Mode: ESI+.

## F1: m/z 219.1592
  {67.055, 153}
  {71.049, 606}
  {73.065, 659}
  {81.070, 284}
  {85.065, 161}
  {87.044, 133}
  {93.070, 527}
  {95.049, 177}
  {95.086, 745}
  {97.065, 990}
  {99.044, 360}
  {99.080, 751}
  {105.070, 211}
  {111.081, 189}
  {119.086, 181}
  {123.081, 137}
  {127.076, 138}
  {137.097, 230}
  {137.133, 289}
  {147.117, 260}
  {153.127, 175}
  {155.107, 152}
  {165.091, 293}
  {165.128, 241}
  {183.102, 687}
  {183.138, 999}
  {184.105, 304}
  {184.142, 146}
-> Likely formula C11H22O4 ([M+H]+, ion C11H23O4+). RT 2.3 min.
Peaks:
67.055 C5H7+ (loss of C6H16O4)
71.049 C4H7O+ (loss of C7H16O3)
73.065 C4H9O+ (loss of C7H14O3)
81.070 C6H9+ (loss of C5H14O4)
85.065 C5H9O+ (loss of C6H14O3)
87.044 C4H7O2+ (loss of C7H16O2)
93.070 C7H9+ (loss of C4H14O4)
95.049 C6H7O+ (loss of C5H16O3)
95.086 C7H11+ (loss of C4H12O4)
97.065 C6H9O+ (loss of C5H14O3)
99.044 C5H7O2+ (loss of C6H16O2)
99.080 C6H11O+ (loss of C5H12O3)
105.070 C8H9+ (loss of C3H14O4)
111.081 C7H11O+ (loss of C4H12O3)
119.086 C9H11+ (loss of C2H12O4)
123.081 C8H11O+ (loss of C3H12O3)
137.097 C9H13O+ (loss of C2H10O3)
137.133 C10H17+ (loss of CH6O4)
147.117 C11H15+ (loss of H8O4)
153.127 C10H17O+ (loss of CH6O3)
155.107 C9H15O2+ (loss of C2H8O2)
165.128 C11H17O+ (loss of 3 H2O)
183.138 C11H19O2+ (loss of 2 H2O)

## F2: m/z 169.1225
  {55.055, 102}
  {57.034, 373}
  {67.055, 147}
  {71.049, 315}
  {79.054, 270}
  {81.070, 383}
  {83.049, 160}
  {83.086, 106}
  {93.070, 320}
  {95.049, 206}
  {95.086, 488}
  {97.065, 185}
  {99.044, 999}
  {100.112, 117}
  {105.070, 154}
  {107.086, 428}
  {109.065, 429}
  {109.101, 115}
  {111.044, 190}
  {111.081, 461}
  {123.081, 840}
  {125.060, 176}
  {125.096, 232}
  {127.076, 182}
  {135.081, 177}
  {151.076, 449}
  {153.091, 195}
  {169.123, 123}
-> Likely formula C10H16O2 ([M+H]+, ion C10H17O2+). RT 2.3 min.
Peaks:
55.055 C4H7+ (loss of C6H10O2)
57.034 C3H5O+ (loss of C7H12O)
67.055 C5H7+ (loss of C5H10O2)
71.049 C4H7O+ (loss of C6H10O)
79.054 C6H7+ (loss of C4H10O2)
81.070 C6H9+ (loss of C4H8O2)
83.049 C5H7O+ (loss of C5H10O)
83.086 C6H11+ (loss of C4H6O2)
93.070 C7H9+ (loss of C3H8O2)
95.049 C6H7O+ (loss of C4H10O)
95.086 C7H11+ (loss of C3H6O2)
97.065 C6H9O+ (loss of C4H8O)
99.044 C5H7O2+ (loss of C5H10)
105.070 C8H9+ (loss of C2H8O2)
107.086 C8H11+ (loss of C2H6O2)
109.065 C7H9O+ (loss of C3H8O)
109.101 C8H13+ (loss of C2H4O2)
111.044 C6H7O2+ (loss of C4H10)
111.081 C7H11O+ (loss of C3H6O)
123.081 C8H11O+ (loss of C2H6O)
125.060 C7H9O2+ (loss of C3H8)
125.096 C8H13O+ (loss of C2H4O)
127.076 C7H11O2+ (loss of C3H6)
135.081 C9H11O+ (loss of CH6O)
153.091 C9H13O2+ (loss of CH4)
169.123 C10H17O2+ (precursor)

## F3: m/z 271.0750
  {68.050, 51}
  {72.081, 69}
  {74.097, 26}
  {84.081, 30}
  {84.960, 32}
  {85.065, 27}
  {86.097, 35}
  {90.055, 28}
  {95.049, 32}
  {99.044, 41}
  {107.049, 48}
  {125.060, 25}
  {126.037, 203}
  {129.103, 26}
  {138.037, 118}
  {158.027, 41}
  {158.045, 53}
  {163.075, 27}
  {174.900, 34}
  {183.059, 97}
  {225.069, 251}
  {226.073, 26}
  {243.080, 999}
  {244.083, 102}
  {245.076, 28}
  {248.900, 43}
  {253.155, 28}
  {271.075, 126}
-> Best ion formula, uncertain: C11H15N2O4S+. RT 1.6 min.
Peaks:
68.050 C4H6N+
72.081 C4H10N+ (loss of C7H5NO4S)
99.044 C5H7O2+ (loss of C6H8N2O2S)
107.049 C7H7O+ (loss of C4H8N2O3S)
126.037 C6H8NS+ (loss of C5H7NO4)
138.037 C7H8NS+ (loss of C4H7NO4)
158.027 C6H8NO2S+ (loss of C5H7NO2)
158.045 C6H8NO4+ (loss of C5H7NS)
183.059 C8H11N2OS+ (loss of C3H4O3)
225.069 C10H13N2O2S+ (loss of CH2O2)
243.080 C10H15N2O3S+ (loss of CO)
271.075 C11H15N2O4S+ (precursor)

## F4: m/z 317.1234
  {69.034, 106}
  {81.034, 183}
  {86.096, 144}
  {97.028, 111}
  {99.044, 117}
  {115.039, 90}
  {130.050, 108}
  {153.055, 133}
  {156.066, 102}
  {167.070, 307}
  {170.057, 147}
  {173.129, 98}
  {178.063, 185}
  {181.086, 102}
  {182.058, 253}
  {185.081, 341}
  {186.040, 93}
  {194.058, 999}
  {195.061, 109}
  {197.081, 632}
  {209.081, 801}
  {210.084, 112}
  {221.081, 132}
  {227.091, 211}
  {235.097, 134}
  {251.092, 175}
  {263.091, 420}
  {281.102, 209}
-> Formula C14H20O8 ([M+H]+), rings plus double bonds: 5. No structure assigned. RT 2.2 min.
Peaks:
69.034 C4H5O+
81.034 C5H5O+
97.028 C5H5O2+
99.044 C5H7O2+
115.039 C5H7O3+
153.055 C8H9O3+ (loss of C6H12O5)
167.070 C9H11O3+ (loss of C5H10O5)
170.057 C8H10O4+•
178.063 C10H10O3+•
181.086 C10H13O3+ (loss of C4H8O5)
182.058 C9H10O4+•
185.081 C9H13O4+ (loss of C5H8O4)
194.058 C10H10O4+•
197.081 C10H13O4+ (loss of C4H8O4)
209.081 C11H13O4+ (loss of C3H8O4)
221.081 C12H13O4+ (loss of C2H8O4)
227.091 C11H15O5+ (loss of C3H6O3)
235.097 C13H15O4+ (loss of CH6O4)
251.092 C13H15O5+ (loss of CH6O3)
263.091 C14H15O5+ (loss of 3 H2O)
281.102 C14H17O6+ (loss of 2 H2O)

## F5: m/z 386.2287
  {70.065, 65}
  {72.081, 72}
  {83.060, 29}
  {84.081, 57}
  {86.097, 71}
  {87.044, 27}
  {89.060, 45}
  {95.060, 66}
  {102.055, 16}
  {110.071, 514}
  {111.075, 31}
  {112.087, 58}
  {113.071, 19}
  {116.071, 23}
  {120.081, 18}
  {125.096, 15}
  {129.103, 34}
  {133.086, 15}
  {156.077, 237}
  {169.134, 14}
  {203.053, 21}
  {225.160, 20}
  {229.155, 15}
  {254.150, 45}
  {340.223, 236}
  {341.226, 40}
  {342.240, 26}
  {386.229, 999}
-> Best ion formula, uncertain: C18H32N3O6+. RT 1.9 min.
Peaks:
70.065 C4H8N+
72.081 C4H10N+
83.060 C4H7N2+
84.081 C5H10N+
86.097 C5H12N+
87.044 C4H7O2+
89.060 C4H9O2+
95.060 C5H7N2+
110.071 C5H8N3+
112.087 C5H10N3+
116.071 C5H10NO2+
129.103 C6H13N2O+
156.077 C6H10N3O2+
254.150 C12H20N3O3+ (loss of C6H12O3)
340.223 C17H30N3O4+ (loss of CH2O2)
342.240 C17H32N3O4+ (loss of CO2)
386.229 C18H32N3O6+ (precursor)

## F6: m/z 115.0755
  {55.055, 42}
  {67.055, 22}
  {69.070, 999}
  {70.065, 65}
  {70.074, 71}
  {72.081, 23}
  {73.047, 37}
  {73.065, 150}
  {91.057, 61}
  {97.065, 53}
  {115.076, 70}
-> Likely formula C6H10O2 ([M+H]+, ion C6H11O2+). Class: Lactones. RT 1.2 min.
Peaks:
55.055 C4H7+ (loss of C2H4O2)
69.070 C5H9+ (loss of CH2O2)
73.065 C4H9O+ (loss of C2H2O)
97.065 C6H9O+ (loss of H2O)
115.076 C6H11O2+ (precursor)
Chance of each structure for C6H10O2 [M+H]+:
Caprolactone, O=C1CCCCCO1 (31%)
5-Hexanolide, CC1CCCC(=O)O1 (5%)
Gamma-Caprolactone, CCC1CCC(=O)O1 (4%)
something else (60%)

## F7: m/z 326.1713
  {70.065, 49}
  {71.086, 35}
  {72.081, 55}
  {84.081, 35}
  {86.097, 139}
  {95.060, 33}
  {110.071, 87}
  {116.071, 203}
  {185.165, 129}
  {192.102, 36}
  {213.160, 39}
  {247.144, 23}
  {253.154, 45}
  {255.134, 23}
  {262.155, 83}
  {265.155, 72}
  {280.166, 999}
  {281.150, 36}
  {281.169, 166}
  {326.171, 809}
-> Likely formula C15H23N3O5 ([M+H]+, ion C15H24N3O5+). RT 2.0 min.
Peaks:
70.065 C4H8N+
72.081 C4H10N+
86.097 C5H12N+
110.071 C5H8N3+
116.071 C5H10NO2+
185.165 C10H21N2O+ (loss of C5H3NO4)
253.154 C13H21N2O3+ (loss of C2H3NO2)
262.155 C14H20N3O2+ (loss of CH2O2 + H2O)
265.155 C14H21N2O3+ (loss of CH3NO2)
280.166 C14H22N3O3+ (loss of CH2O2)
326.171 C15H24N3O5+ (precursor)

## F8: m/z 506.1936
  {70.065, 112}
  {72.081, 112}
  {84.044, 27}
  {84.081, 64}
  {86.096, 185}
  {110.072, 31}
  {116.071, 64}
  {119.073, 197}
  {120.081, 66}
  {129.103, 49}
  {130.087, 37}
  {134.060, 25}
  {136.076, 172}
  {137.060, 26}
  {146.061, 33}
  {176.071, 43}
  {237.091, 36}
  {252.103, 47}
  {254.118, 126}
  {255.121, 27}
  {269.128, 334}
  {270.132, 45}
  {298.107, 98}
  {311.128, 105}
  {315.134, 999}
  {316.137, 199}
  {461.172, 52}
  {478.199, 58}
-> Likely formula C27H27N3O7 ([M+H]+, ion C27H28N3O7+). Class: Carboxylic acids and derivatives. RT 2.4 min.
Peaks:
70.065 C4H8N+
72.081 C4H10N+
84.081 C5H10N+
86.096 C5H12N+
116.071 C5H10NO2+
119.073 C8H9N+•
120.081 C8H10N+
129.103 C6H13N2O+
136.076 C8H10NO+
176.071 C10H10NO2+
252.103 C16H14NO2+
254.118 C16H16NO2+
269.128 C16H17N2O2+
298.107 C17H16NO4+
311.128 C19H19O4+ (loss of C8H9N3O3)
315.134 C17H19N2O4+ (loss of C10H9NO3)
461.172 C26H25N2O6+ (loss of CH3NO)
478.199 C26H28N3O6+ (loss of CO)
Chance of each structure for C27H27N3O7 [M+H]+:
NC1Cc2ccc(O)c(c2)Oc2ccc(cc2)CC(C(=O)O)NC(=O)C(Cc2ccc(O)cc2)NC1=O (in silico) (14%)
NC1Cc2ccc(cc2)Oc2cc(ccc2O)CC(C(=O)O)N=C(O)C(Cc2ccc(O)cc2)N=C1O (in silico) (3%)
something else (83%)

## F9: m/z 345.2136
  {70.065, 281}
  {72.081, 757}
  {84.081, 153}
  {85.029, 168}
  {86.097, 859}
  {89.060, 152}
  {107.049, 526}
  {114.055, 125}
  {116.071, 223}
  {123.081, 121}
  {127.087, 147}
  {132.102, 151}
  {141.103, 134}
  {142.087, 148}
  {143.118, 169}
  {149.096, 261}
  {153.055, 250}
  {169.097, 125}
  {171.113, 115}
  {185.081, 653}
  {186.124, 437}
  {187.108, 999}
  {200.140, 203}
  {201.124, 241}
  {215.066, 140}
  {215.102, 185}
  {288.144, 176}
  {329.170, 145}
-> Likely formula C15H28N4O5 ([M+H]+, ion C15H29N4O5+). RT 2.2 min.
Peaks:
70.065 C4H8N+
72.081 C4H10N+
84.081 C5H10N+
85.029 C4H5O2+
86.097 C5H12N+
89.060 C4H9O2+
107.049 C7H7O+
114.055 C5H8NO2+
116.071 C5H10NO2+
123.081 C8H11O+
127.087 C6H11N2O+
132.102 C6H14NO2+
141.103 C7H13N2O+
142.087 C7H12NO2+
143.118 C7H15N2O+
149.096 C10H13O+ (loss of C5H16N4O4)
153.055 C8H9O3+ (loss of C7H20N4O2)
169.097 C8H13N2O2+ (loss of C7H16N2O3)
171.113 C8H15N2O2+ (loss of C7H14N2O3)
185.081 C9H13O4+ (loss of C6H16N4O)
186.124 C8H16N3O2+ (loss of C7H13NO3)
187.108 C8H15N2O3+ (loss of C7H14N2O2)
200.140 C9H18N3O2+ (loss of C6H11NO3)
201.124 C9H17N2O3+ (loss of C6H12N2O2)
215.066 C8H11N2O5+ (loss of C7H18N2)
215.102 C9H15N2O4+ (loss of C6H14N2O)

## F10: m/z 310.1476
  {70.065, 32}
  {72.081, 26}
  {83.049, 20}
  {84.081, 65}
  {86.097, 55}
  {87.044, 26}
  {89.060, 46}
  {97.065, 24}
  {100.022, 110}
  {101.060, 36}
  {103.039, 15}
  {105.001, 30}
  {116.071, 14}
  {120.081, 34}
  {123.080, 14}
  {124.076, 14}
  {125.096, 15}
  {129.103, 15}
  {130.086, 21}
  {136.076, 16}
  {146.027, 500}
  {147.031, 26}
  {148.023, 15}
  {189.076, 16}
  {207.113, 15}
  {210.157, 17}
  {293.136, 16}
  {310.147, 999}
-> Best ion formula, uncertain: C16H24NO3S+. RT 2.1 min.
Peaks:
70.065 C4H8N+
72.081 C4H10N+
83.049 C5H7O+
84.081 C5H10N+
86.097 C5H12N+
87.044 C4H7O2+
97.065 C6H9O+
100.022 C4H6NS+
101.060 C5H9O2+
105.001 C3H5O2S+
120.081 C8H10N+ (loss of C8H14O3S)
130.086 C6H12NO2+ (loss of C10H12OS)
146.027 C5H8NO2S+ (loss of C11H16O)
310.147 C16H24NO3S+ (precursor)

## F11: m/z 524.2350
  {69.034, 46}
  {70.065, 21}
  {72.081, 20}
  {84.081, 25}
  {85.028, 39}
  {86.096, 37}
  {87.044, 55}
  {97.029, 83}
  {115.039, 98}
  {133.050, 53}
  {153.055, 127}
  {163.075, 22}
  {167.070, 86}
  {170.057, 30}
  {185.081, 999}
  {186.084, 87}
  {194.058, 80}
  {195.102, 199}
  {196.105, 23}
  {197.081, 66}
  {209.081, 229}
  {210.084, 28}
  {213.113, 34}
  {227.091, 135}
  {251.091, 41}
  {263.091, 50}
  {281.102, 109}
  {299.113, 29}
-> Level 3: related to the [M+NH4]+ ion of 2-[(3,4,5-trihydroxyoxan-2-yl)oxymethyl]-6-(3,4,5-trimethoxyphenoxy)oxane-3,4,5-triol, COc1cc(OC2OC(COC3OCC(O)C(O)C3O)C(O)C(O)C2O)cc(OC)c1OC, with +C2H4 (+28.0313 Da). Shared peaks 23, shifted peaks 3. Ion C22H38NO13+, neutral C22H34O13. The scaffold is a hypothesis. RT 2.2 min.
Peaks:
69.034 C4H5O+
85.028 C4H5O2+
87.044 C4H7O2+
97.029 C5H5O2+
115.039 C5H7O3+
133.050 C5H9O4+
153.055 C8H9O3+
167.070 C9H11O3+
185.081 C9H13O4+
195.102 C11H15O3+
197.081 C10H13O4+
209.081 C11H13O4+
213.113 C11H17O4+
227.091 C11H15O5+
251.091 C13H15O5+
263.091 C14H15O5+
281.102 C14H17O6+
299.113 C14H19O7+

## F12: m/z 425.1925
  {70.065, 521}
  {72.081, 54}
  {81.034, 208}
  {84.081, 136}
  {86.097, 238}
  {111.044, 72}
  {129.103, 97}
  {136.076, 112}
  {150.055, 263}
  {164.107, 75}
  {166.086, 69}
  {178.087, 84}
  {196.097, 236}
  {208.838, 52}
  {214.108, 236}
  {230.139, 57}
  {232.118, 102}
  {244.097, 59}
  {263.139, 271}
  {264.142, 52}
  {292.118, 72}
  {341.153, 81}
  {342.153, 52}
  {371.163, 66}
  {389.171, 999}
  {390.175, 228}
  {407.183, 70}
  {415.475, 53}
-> Likely formula C20H28N2O8 ([M+H]+, ion C20H29N2O8+). Class: Carboxylic acids and derivatives. RT 1.3 min.
Peaks:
70.065 C4H8N+
72.081 C4H10N+
81.034 C5H5O+
84.081 C5H10N+
86.097 C5H12N+
111.044 C6H7O2+
129.103 C6H13N2O+
136.076 C8H10NO+
150.055 C8H8NO2+
164.107 C10H14NO+
166.086 C9H12NO2+
178.087 C10H12NO2+
196.097 C10H14NO3+
214.108 C10H16NO4+
230.139 C11H20NO4+ (loss of C9H9NO4)
232.118 C10H18NO5+ (loss of C10H11NO3)
244.097 C14H14NO3+ (loss of C6H15NO5)
263.139 C14H19N2O3+ (loss of C6H10O5)
292.118 C15H18NO5+ (loss of C5H11NO3)
389.171 C20H25N2O6+ (loss of 2 H2O)
407.183 C20H27N2O7+ (loss of H2O)
Chance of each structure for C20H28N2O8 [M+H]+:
O=C(O)C(Cc1ccccc1)NC(=O)C1CCCN1CC(=O)C(O)C(O)C(O)CO (in silico) (10%)
O=C(O)C(Cc1ccccc1)NC(=O)C1CCCN1CC1(O)OC(CO)C(O)C1O (in silico) (9%)
something else (81%)

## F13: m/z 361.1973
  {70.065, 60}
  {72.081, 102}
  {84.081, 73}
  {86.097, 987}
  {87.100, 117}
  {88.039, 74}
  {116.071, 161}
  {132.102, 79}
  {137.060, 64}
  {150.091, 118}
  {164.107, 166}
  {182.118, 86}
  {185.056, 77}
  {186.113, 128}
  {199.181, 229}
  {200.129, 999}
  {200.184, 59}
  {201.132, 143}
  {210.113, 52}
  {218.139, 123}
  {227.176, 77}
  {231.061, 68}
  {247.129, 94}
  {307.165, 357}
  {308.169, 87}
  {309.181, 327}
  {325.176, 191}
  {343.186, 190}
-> Likely formula C16H28N2O7 ([M+H]+, ion C16H29N2O7+). Class: Carboxylic acids and derivatives. RT 1.4 min.
Peaks:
70.065 C4H8N+
72.081 C4H10N+
84.081 C5H10N+
86.097 C5H12N+
88.039 C3H6NO2+
116.071 C5H10NO2+
132.102 C6H14NO2+
137.060 C8H9O2+
150.091 C9H12NO+
164.107 C10H14NO+ (loss of C6H15NO6)
182.118 C10H16NO2+ (loss of C6H13NO5)
185.056 C7H9N2O4+ (loss of C9H20O3)
186.113 C9H16NO3+ (loss of C7H13NO4)
199.181 C11H23N2O+ (loss of C5H6O6)
200.129 C10H18NO3+ (loss of C6H11NO4)
210.113 C11H16NO3+ (loss of C5H13NO4)
218.139 C10H20NO4+ (loss of C6H9NO3)
227.176 C12H23N2O2+ (loss of C4H6O5)
231.061 C8H11N2O6+ (loss of C8H18O)
247.129 C10H19N2O5+ (loss of C6H10O2)
307.165 C16H23N2O4+ (loss of 3 H2O)
325.176 C16H25N2O5+ (loss of 2 H2O)
343.186 C16H27N2O6+ (loss of H2O)

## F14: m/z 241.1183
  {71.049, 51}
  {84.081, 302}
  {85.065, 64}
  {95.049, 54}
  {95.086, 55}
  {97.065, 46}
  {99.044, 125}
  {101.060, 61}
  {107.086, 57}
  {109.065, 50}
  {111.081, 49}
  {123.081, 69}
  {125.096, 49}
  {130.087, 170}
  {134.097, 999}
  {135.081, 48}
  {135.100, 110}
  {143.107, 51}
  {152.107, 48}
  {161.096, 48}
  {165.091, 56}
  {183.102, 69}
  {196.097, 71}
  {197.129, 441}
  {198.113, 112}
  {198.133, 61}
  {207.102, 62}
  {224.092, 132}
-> The ion is C11H17N2O4+. RT 1.8 min.
Peaks:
71.049 C4H7O+ (loss of C7H10N2O3)
84.081 C5H10N+ (loss of C6H7NO4)
85.065 C5H9O+ (loss of C6H8N2O3)
95.049 C6H7O+ (loss of C5H10N2O3)
95.086 C7H11+ (loss of C4H6N2O4)
97.065 C6H9O+ (loss of C5H8N2O3)
99.044 C5H7O2+ (loss of C6H10N2O2)
101.060 C5H9O2+ (loss of C6H8N2O2)
107.086 C8H11+ (loss of C3H6N2O4)
109.065 C7H9O+ (loss of C4H8N2O3)
111.081 C7H11O+ (loss of C4H6N2O3)
123.081 C8H11O+ (loss of C3H6N2O3)
125.096 C8H13O+ (loss of C3H4N2O3)
130.087 C6H12NO2+ (loss of C5H5NO2)
134.097 C9H12N+ (loss of C2H5NO4)
135.081 C9H11O+ (loss of C2H6N2O3)
143.107 C8H15O2+ (loss of C3H2N2O2)
152.107 C9H14NO+ (loss of C2H3NO3)
165.091 C10H13O2+ (loss of CH4N2O2)
183.102 C10H15O3+ (loss of CH2N2O)
196.097 C10H14NO3+ (loss of CH3NO)
197.129 C10H17N2O2+ (loss of CO2)
198.113 C10H16NO3+ (loss of HNCO)
224.092 C11H14NO4+ (loss of NH3)

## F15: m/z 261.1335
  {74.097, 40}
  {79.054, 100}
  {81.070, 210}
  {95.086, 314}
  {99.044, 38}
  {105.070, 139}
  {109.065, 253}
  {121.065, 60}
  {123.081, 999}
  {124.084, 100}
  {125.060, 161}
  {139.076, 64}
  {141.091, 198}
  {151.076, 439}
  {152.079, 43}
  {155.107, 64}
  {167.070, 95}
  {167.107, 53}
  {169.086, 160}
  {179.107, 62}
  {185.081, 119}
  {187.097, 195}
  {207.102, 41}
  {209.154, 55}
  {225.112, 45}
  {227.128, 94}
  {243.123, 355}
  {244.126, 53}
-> Likely formula C12H20O6 ([M+H]+, ion C12H21O6+). RT 2.4 min.
Peaks:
79.054 C6H7+ (loss of C6H14O6)
81.070 C6H9+ (loss of C6H12O6)
95.086 C7H11+ (loss of C5H10O6)
105.070 C8H9+ (loss of C4H12O6)
109.065 C7H9O+ (loss of C5H12O5)
121.065 C8H9O+ (loss of C4H12O5)
123.081 C8H11O+ (loss of C4H10O5)
125.060 C7H9O2+ (loss of C5H12O4)
139.076 C8H11O2+ (loss of C4H10O4)
141.091 C8H13O2+ (loss of C4H8O4)
151.076 C9H11O2+ (loss of C3H10O4)
155.107 C9H15O2+ (loss of C3H6O4)
167.070 C9H11O3+ (loss of C3H10O3)
167.107 C10H15O2+ (loss of C2H6O4)
169.086 C9H13O3+ (loss of C3H8O3)
179.107 C11H15O2+ (loss of CH6O4)
185.081 C9H13O4+ (loss of C3H8O2)
187.097 C9H15O4+ (loss of C3H6O2)
207.102 C12H15O3+ (loss of 3 H2O)
225.112 C12H17O4+ (loss of 2 H2O)
243.123 C12H19O5+ (loss of H2O)

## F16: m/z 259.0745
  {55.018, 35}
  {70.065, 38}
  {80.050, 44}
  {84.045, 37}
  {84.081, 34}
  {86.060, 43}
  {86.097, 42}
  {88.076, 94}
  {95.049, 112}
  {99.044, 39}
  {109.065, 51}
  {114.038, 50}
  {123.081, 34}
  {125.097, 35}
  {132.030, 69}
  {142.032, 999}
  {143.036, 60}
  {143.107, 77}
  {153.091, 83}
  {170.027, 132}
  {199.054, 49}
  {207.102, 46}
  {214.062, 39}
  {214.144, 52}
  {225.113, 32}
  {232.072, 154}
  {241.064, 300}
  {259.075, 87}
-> Likely formula C10H14N2O4S ([M+H]+, ion C10H15N2O4S+). RT 1.5 min.
Peaks:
80.050 C5H6N+ (loss of C5H9NO4S)
86.060 C4H8NO+ (loss of C6H7NO3S)
86.097 C5H12N+ (loss of C5H3NO4S)
88.076 C4H10NO+ (loss of C6H5NO3S)
95.049 C6H7O+ (loss of C4H8N2O3S)
109.065 C7H9O+ (loss of C3H6N2O3S)
114.038 C5H8NS+ (loss of C5H7NO4)
132.030 C4H6NO4+ (loss of C6H9NS)
142.032 C6H8NOS+ (loss of C4H7NO3)
143.107 C8H15O2+ (loss of C2N2O2S)
153.091 C9H13O2+ (loss of CH2N2O2S)
170.027 C7H8NO2S+ (loss of C3H7NO2)
199.054 C8H11N2O2S+ (loss of C2H4O2)
241.064 C10H13N2O3S+ (loss of H2O)
259.075 C10H15N2O4S+ (precursor)

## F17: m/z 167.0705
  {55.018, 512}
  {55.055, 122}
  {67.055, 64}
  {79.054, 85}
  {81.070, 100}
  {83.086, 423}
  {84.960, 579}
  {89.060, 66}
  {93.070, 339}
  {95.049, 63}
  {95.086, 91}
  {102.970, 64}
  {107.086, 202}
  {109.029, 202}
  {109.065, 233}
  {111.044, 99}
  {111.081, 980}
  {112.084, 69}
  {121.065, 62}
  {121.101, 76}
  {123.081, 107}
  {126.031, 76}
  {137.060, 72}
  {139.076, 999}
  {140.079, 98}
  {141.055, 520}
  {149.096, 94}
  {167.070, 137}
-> The ion is C9H11O3+. RT 2.0 min.
Peaks:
55.018 C3H3O+ (loss of C6H8O2)
55.055 C4H7+ (loss of C5H4O3)
67.055 C5H7+ (loss of C4H4O3)
79.054 C6H7+ (loss of C3H4O3)
81.070 C6H9+ (loss of C3H2O3)
83.086 C6H11+ (loss of C3O3)
93.070 C7H9+ (loss of C2H2O3)
95.049 C6H7O+ (loss of C3H4O2)
95.086 C7H11+ (loss of C2O3)
109.029 C6H5O2+ (loss of C3H6O)
109.065 C7H9O+ (loss of C2H2O2)
111.044 C6H7O2+ (loss of C3H4O)
111.081 C7H11O+ (loss of C2O2)
121.065 C8H9O+ (loss of CH2O2)
123.081 C8H11O+ (loss of CO2)
137.060 C8H9O2+ (loss of CH2O)
139.076 C8H11O2+ (loss of CO)
141.055 C7H9O3+ (loss of C2H2)
167.070 C9H11O3+ (precursor)

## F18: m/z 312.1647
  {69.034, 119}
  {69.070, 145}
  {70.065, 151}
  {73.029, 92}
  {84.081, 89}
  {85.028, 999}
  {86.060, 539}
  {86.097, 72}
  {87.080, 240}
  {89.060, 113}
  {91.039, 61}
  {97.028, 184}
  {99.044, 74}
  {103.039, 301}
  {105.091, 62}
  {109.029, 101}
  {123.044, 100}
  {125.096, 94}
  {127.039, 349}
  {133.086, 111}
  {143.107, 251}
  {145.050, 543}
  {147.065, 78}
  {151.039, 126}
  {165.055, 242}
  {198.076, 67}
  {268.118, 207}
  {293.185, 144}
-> The ion is C12H26NO8+. RT 1.7 min.
Peaks:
69.034 C4H5O+
69.070 C5H9+
73.029 C3H5O2+
85.028 C4H5O2+
87.080 C5H11O+
89.060 C4H9O2+
91.039 C3H7O3+
97.028 C5H5O2+
99.044 C5H7O2+
103.039 C4H7O3+
105.091 C5H13O2+
109.029 C6H5O2+
123.044 C7H7O2+ (loss of C5H19NO6)
125.096 C8H13O+ (loss of C4H13NO7)
127.039 C6H7O3+ (loss of C6H19NO5)
133.086 C6H13O3+ (loss of C6H13NO5)
143.107 C8H15O2+ (loss of C4H11NO6)
145.050 C6H9O4+ (loss of C6H17NO4)
147.065 C6H11O4+ (loss of C6H15NO4)
151.039 C8H7O3+ (loss of C4H19NO5)
165.055 C9H9O3+ (loss of C3H17NO5)
198.076 C9H12NO4+ (loss of C3H14O4)

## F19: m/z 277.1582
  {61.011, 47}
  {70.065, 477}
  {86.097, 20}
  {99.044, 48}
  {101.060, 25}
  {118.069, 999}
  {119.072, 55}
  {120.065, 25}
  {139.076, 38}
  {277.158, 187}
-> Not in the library, but it fragments like Met-Leu (CSCCC(N)C(=O)NC(CC(C)C)C(=O)O) offset by +14.0157 = +CH2. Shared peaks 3, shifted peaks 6. Ion C12H25N2O3S+, neutral C12H24N2O3S. Likely change: one more CH2 (methylated form or homolog). The link is tentative. RT 2.2 min.
Peaks:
61.011 C2H5S+
70.065 C4H8N+
86.097 C5H12N+ (loss of C7H13NO3S)
118.069 C5H12NS+ (loss of C7H13NO3)
277.158 C12H25N2O3S+ (precursor)

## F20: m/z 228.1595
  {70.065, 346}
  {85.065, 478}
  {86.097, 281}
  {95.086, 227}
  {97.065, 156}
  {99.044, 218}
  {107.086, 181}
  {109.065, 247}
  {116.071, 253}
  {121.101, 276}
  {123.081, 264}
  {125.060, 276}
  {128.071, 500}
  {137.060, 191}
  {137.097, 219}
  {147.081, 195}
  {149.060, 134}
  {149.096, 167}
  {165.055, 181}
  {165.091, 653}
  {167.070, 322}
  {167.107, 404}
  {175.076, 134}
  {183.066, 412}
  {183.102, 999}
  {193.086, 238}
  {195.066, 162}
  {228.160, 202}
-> The ion is C12H22NO3+. RT 1.6 min.
Peaks:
85.065 C5H9O+ (loss of C7H13NO2)
95.086 C7H11+ (loss of C5H11NO3)
97.065 C6H9O+ (loss of C6H13NO2)
99.044 C5H7O2+ (loss of C7H15NO)
107.086 C8H11+ (loss of C4H11NO3)
109.065 C7H9O+ (loss of C5H13NO2)
121.101 C9H13+ (loss of C3H9NO3)
123.081 C8H11O+ (loss of C4H11NO2)
125.060 C7H9O2+ (loss of C5H13NO)
137.097 C9H13O+ (loss of C3H9NO2)
147.081 C10H11O+ (loss of C2H11NO2)
149.096 C10H13O+ (loss of C2H9NO2)
165.091 C10H13O2+ (loss of C2H9NO)
167.107 C10H15O2+ (loss of C2H7NO)
183.102 C10H15O3+ (loss of C2H7N)
228.160 C12H22NO3+ (precursor)

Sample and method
Organism or sample type: Homo sapiens
MS platform: Q Exactive
Study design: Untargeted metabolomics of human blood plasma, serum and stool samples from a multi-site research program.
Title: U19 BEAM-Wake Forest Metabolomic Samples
